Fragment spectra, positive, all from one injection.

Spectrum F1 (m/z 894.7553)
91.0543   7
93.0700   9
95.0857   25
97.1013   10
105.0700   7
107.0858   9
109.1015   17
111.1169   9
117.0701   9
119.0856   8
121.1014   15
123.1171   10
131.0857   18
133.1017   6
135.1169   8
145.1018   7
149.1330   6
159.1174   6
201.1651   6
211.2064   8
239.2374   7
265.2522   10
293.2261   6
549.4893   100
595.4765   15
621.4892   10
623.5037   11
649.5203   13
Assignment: Lipid: TG 54:7 (C57H96O6, [M+NH4]+). Elutes at 27.1 min.
Peak assignments: 649.5203 C43H69O4+ | 623.5037 C41H67O4+ | 621.4892 C41H65O4+ | 549.4893 C35H65O4+ | 293.2261 C22H29+ | 265.2522 C18H33O+ | 239.2374 C16H31O+ | 211.2064 C14H27O+ | 201.1651 C15H21+ | 159.1174 C12H15+ | 149.1330 C11H17+ | 145.1018 C11H13+ | 135.1169 C10H15+ | 133.1017 C10H13+ | 131.0857 C10H11+ | 123.1171 C9H15+ | 121.1014 C9H13+ | 119.0856 C9H11+ | 117.0701 C9H9+ | 111.1169 C8H15+ | 109.1015 C8H13+ | 107.0858 C8H11+ | 105.0700 C8H9+ | 97.1013 C7H13+ | 95.0857 C7H11+ | 93.0700 C7H9+ | 91.0543 C7H7+

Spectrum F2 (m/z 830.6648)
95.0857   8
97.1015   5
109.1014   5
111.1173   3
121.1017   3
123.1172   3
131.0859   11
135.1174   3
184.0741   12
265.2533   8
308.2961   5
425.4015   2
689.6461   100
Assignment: Ion formula C47H93NO8P+; adduct and structure open. Likely class: Glycerophospholipids. Confidence 0.99. Elutes at 25.4 min.
Peak assignments: 689.6461 C45H85O4+ | 308.2961 C20H38NO+ | 265.2533 C18H33O+ | 184.0741 C5H15NO4P+ | 131.0859 C10H11+ | 109.1014 C8H13+ | 97.1015 C7H13+ | 95.0857 C7H11+

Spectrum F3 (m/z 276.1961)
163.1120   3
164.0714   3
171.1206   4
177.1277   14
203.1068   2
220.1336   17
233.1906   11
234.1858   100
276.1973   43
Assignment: Ion formula C17H26NO2+; adduct and structure open. Confidence 0.99. Elutes at 27.0 min.
Peak assignments: 276.1973 precursor | 234.1858 C15H24NO+ (C2H2O lost) | 233.1906 C16H25O+ (HNCO lost) | 220.1336 C13H18NO2+ (C4H8 lost) | 177.1277 C12H17O+ (C5H9NO lost)

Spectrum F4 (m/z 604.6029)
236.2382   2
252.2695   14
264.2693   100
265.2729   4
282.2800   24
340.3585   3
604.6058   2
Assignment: Cer 18:1;O2/22:0, C40H79NO3, [M+H-H2O]+; ceramide by its class-specific fragments. Elutes at 24.8 min.
Peak assignments: 604.6058 precursor | 282.2800 C18H36NO+ | 264.2693 C18H34N+ | 252.2695 C17H34N+

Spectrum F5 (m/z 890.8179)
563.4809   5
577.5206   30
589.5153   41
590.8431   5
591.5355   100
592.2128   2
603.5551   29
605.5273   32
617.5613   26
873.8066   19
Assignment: Ion formula C56H108NO6+; adduct and structure open. Likely class: Glycerolipids. Confidence 1.00. Elutes at 28.6 min.
Peak assignments: 591.5355 C38H71O4+ | 577.5206 C37H69O4+

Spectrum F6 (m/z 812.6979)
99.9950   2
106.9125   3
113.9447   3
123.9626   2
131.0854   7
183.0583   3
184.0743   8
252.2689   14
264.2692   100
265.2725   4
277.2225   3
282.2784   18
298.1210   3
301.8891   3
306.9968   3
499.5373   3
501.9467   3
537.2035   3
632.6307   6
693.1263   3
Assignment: Head-group and chain ions give hexosylceramide: HexCer 18:1;O2/24:0, C48H93NO8, [M+H]+. Elutes at 24.7 min.
Peak assignments: 264.2692 C18H34N+ | 252.2689 C17H34N+ | 131.0854 C10H11+

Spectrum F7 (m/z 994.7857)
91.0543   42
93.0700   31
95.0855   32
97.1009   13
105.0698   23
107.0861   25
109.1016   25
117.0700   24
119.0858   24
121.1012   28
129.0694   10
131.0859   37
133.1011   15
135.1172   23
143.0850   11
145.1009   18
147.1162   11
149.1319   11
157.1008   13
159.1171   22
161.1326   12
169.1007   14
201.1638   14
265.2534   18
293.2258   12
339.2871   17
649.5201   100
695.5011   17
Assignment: triacylglycerol; TG 62:13; C65H100O6; [M+NH4]+. Elutes at 26.8 min.
Peak assignments: 649.5201 C43H69O4+ | 265.2534 C18H33O+ | 201.1638 C15H21+ | 169.1007 C13H13+ | 161.1326 C12H17+ | 159.1171 C12H15+ | 157.1008 C12H13+ | 149.1319 C11H17+ | 147.1162 C11H15+ | 145.1009 C11H13+ | 143.0850 C11H11+ | 135.1172 C10H15+ | 133.1011 C10H13+ | 131.0859 C10H11+ | 129.0694 C10H9+ | 121.1012 C9H13+ | 119.0858 C9H11+ | 117.0700 C9H9+ | 109.1016 C8H13+ | 107.0861 C8H11+ | 105.0698 C8H9+ | 97.1009 C7H13+ | 95.0855 C7H11+ | 93.0700 C7H9+ | 91.0543 C7H7+

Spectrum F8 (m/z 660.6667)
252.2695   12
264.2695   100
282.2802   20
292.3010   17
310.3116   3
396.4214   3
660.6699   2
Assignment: Cer 18:1;O2/26:0, C44H87NO3, [M+H-H2O]+; ceramide by its class-specific fragments. Elutes at 26.3 min.
Peak assignments: 660.6699 precursor | 292.3010 C20H38N+ | 282.2802 C18H36NO+ | 264.2695 C18H34N+ | 252.2695 C17H34N+

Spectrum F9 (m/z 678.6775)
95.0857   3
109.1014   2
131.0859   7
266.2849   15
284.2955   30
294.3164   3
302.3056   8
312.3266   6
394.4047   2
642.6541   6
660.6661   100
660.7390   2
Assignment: Likely formula C44H87NO3 ([M+H]+, ion C44H88NO3+). Likely class: Sphingolipids. Confidence 0.98. Elutes at 25.8 min.
Peak assignments: 660.6661 C44H86NO2+ (H2O lost) | 642.6541 C44H84NO+ (2 H2O lost) | 312.3266 C20H42NO+ | 302.3056 C18H40NO2+ | 284.2955 C18H38NO+ | 266.2849 C18H36N+ | 131.0859 C10H11+

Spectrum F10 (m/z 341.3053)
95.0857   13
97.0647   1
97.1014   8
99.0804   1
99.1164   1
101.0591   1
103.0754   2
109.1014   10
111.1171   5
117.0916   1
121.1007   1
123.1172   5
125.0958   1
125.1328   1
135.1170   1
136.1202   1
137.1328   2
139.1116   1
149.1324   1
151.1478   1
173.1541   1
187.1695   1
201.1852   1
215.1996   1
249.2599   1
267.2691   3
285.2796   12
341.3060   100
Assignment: Ion formula C21H41O3+; adduct and structure open. Likely class: Glycerolipids. Confidence 1.00. Elutes at 24.6 min.
Peak assignments: 341.3060 precursor | 285.2796 C18H37O2+ (C3H4O lost) | 267.2691 C18H35O+ (C3H6O2 lost) | 201.1852 C12H25O2+ | 187.1695 C11H23O2+ | 173.1541 C10H21O2+ | 151.1478 C11H19+ | 149.1324 C11H17+ | 139.1116 C9H15O+ | 137.1328 C10H17+ | 135.1170 C10H15+ | 125.1328 C9H17+ | 125.0958 C8H13O+ | 123.1172 C9H15+ | 121.1007 C9H13+ | 117.0916 C6H13O2+ | 111.1171 C8H15+ | 109.1014 C8H13+ | 103.0754 C5H11O2+ | 101.0591 C5H9O2+ | 99.1164 C7H15+ | 99.0804 C6H11O+ | 97.1014 C7H13+ | 97.0647 C6H9O+ | 95.0857 C7H11+

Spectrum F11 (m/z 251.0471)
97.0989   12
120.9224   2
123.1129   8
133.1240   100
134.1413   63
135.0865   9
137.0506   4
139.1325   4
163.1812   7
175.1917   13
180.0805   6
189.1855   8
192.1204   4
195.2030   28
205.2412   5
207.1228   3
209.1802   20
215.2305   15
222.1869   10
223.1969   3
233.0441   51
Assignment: No annotation. Elutes at 28.8 min.

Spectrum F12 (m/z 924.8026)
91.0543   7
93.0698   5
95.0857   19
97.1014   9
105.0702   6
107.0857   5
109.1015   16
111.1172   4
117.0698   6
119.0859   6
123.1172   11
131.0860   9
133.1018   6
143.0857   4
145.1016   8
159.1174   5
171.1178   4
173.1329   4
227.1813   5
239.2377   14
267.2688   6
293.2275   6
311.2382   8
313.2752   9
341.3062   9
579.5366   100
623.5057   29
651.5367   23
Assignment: triacylglycerol; TG 56:6; C59H102O6; [M+NH4]+. Elutes at 28.1 min.
Peak assignments: 651.5367 C43H71O4+ | 623.5057 C41H67O4+ | 579.5366 C37H71O4+ | 341.3062 C21H41O3+ | 313.2752 C19H37O3+ | 311.2382 C22H31O+ | 293.2275 C22H29+ | 267.2688 C18H35O+ | 239.2377 C16H31O+ | 173.1329 C13H17+ | 171.1178 C13H15+ | 159.1174 C12H15+ | 145.1016 C11H13+ | 143.0857 C11H11+ | 133.1018 C10H13+ | 131.0860 C10H11+ | 123.1172 C9H15+ | 119.0859 C9H11+ | 117.0698 C9H9+ | 111.1172 C8H15+ | 109.1015 C8H13+ | 107.0857 C8H11+ | 105.0702 C8H9+ | 97.1014 C7H13+ | 95.0857 C7H11+ | 93.0698 C7H9+ | 91.0543 C7H7+

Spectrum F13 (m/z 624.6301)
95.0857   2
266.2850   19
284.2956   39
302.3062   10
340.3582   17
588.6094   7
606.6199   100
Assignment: [M+H]+ of Cer 40:0;O2, C40H81NO3; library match, given at the level the spectrum supports. Compound class: ceramide. Elutes at 25.0 min.
Peak assignments: 606.6199 C40H80NO2+ (H2O lost) | 588.6094 C40H78NO+ (2 H2O lost) | 340.3582 C22H46NO+ | 302.3062 C18H40NO2+ | 284.2956 C18H38NO+ | 266.2850 C18H36N+ | 95.0857 C7H11+

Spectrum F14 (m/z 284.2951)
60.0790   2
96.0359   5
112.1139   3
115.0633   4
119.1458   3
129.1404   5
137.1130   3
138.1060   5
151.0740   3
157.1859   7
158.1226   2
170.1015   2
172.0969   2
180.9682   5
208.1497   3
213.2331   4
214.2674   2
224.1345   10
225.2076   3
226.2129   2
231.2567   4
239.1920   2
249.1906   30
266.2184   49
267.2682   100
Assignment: Ion formula C18H38NO+; adduct and structure open. Confidence 0.99. Elutes at 31.1 min.
Peak assignments: 267.2682 C18H35O+ (NH3 lost)

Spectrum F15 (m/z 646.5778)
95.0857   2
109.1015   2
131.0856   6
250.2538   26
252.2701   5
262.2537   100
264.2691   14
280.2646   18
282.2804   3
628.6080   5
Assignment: Ion formula C41H76NO4+; adduct and structure open. Confidence 0.98. Elutes at 24.4 min.
Peak assignments: 280.2646 C18H34NO+ | 264.2691 C18H34N+ | 262.2537 C18H32N+ | 252.2701 C17H34N+ | 250.2538 C17H32N+ | 131.0856 C10H11+

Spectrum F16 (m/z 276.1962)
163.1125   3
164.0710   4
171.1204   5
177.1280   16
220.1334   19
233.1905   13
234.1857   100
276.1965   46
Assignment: Ion formula C17H26NO2+; adduct and structure open. Confidence 0.99. Elutes at 28.8 min.
Peak assignments: 276.1965 precursor | 234.1857 C15H24NO+ (C2H2O lost) | 233.1905 C16H25O+ (HNCO lost) | 220.1334 C13H18NO2+ (C4H8 lost) | 177.1280 C12H17O+ (C5H9NO lost)

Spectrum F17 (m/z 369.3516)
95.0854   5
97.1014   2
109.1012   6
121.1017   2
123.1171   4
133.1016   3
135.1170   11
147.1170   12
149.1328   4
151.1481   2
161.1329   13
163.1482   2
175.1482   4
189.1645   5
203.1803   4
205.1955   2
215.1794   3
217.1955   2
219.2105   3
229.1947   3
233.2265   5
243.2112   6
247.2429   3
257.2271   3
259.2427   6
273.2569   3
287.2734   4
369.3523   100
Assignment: Ion formula C27H45+; adduct and structure open. Likely class: Steroids and steroid derivatives. Confidence 1.00. Elutes at 28.5 min.
Peak assignments: 369.3523 precursor | 287.2734 C21H35+ (C6H10 lost) | 259.2427 C19H31+ | 257.2271 C19H29+ | 247.2429 C18H31+ | 243.2112 C18H27+ | 233.2265 C17H29+ | 229.1947 C17H25+ | 219.2105 C16H27+ | 217.1955 C16H25+ | 215.1794 C16H23+ | 205.1955 C15H25+ | 203.1803 C15H23+ | 189.1645 C14H21+ | 175.1482 C13H19+ | 163.1482 C12H19+ | 161.1329 C12H17+ | 151.1481 C11H19+ | 149.1328 C11H17+ | 147.1170 C11H15+ | 135.1170 C10H15+ | 133.1016 C10H13+ | 123.1171 C9H15+ | 121.1017 C9H13+ | 109.1012 C8H13+ | 97.1014 C7H13+ | 95.0854 C7H11+

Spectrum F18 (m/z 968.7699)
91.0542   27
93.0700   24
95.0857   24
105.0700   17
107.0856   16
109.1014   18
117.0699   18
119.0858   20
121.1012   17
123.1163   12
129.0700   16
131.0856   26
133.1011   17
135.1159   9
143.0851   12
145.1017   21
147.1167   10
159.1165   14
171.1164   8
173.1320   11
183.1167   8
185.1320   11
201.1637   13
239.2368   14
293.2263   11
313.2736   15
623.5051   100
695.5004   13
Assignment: TG 60:12, C63H98O6, [M+NH4]+ (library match). (triacylglycerol). Elutes at 26.8 min.
Peak assignments: 623.5051 C41H67O4+ | 313.2736 C19H37O3+ | 293.2263 C22H29+ | 239.2368 C16H31O+ | 201.1637 C15H21+ | 185.1320 C14H17+ | 183.1167 C14H15+ | 173.1320 C13H17+ | 171.1164 C13H15+ | 159.1165 C12H15+ | 147.1167 C11H15+ | 145.1017 C11H13+ | 143.0851 C11H11+ | 133.1011 C10H13+ | 131.0856 C10H11+ | 129.0700 C10H9+ | 123.1163 C9H15+ | 121.1012 C9H13+ | 119.0858 C9H11+ | 117.0699 C9H9+ | 109.1014 C8H13+ | 107.0856 C8H11+ | 105.0700 C8H9+ | 95.0857 C7H11+ | 93.0700 C7H9+ | 91.0542 C7H7+

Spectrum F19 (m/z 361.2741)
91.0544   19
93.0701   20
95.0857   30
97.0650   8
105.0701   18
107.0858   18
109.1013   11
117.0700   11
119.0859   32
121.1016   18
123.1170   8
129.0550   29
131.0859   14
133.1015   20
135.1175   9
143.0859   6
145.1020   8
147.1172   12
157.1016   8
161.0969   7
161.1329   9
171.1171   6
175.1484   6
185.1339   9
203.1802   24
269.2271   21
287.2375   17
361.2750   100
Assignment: Ion formula C23H37O3+; adduct and structure open. Confidence 1.00. Elutes at 24.4 min.
Peak assignments: 361.2750 precursor | 287.2375 C20H31O+ (C3H6O2 lost) | 269.2271 C20H29+ (C3H8O3 lost) | 203.1802 C15H23+ | 175.1484 C13H19+ | 171.1171 C13H15+ | 161.1329 C12H17+ | 161.0969 C11H13O+ | 157.1016 C12H13+ | 147.1172 C11H15+ | 145.1020 C11H13+ | 143.0859 C11H11+ | 135.1175 C10H15+ | 133.1015 C10H13+ | 131.0859 C10H11+ | 129.0550 C6H9O3+ | 123.1170 C9H15+ | 121.1016 C9H13+ | 119.0859 C9H11+ | 117.0700 C9H9+ | 109.1013 C8H13+ | 107.0858 C8H11+ | 105.0701 C8H9+ | 97.0650 C6H9O+ | 95.0857 C7H11+ | 93.0701 C7H9+ | 91.0544 C7H7+

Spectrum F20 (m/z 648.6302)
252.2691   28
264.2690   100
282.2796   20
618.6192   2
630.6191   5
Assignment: [M+H]+ of Cer 18:1;O2/24:1, C42H81NO3 (rule-based lipid annotation). Elutes at 25.2 min.
Peak assignments: 630.6191 C42H80NO2+ (H2O lost) | 282.2796 C18H36NO+ | 264.2690 C18H34N+ | 252.2691 C17H34N+

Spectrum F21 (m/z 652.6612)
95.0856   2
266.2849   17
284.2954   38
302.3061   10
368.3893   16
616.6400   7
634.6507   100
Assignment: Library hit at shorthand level: Cer 42:0;O2 | C42H85NO3 | [M+H]+. Belongs to ceramide. Elutes at 25.8 min.
Peak assignments: 634.6507 C42H84NO2+ (H2O lost) | 616.6400 C42H82NO+ (2 H2O lost) | 368.3893 C24H50NO+ | 302.3061 C18H40NO2+ | 284.2954 C18H38NO+ | 266.2849 C18H36N+ | 95.0856 C7H11+

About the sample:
Organism: Homo sapiens
Instrument: LTQ Orbitrap Velos
Study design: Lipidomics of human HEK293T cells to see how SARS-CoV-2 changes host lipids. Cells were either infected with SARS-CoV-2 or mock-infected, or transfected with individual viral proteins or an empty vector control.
Strain: HEK293T-ACE2
Treatment: SARS-CoV-2 infection (USA-WA1/2020)
Material: cells
Dataset: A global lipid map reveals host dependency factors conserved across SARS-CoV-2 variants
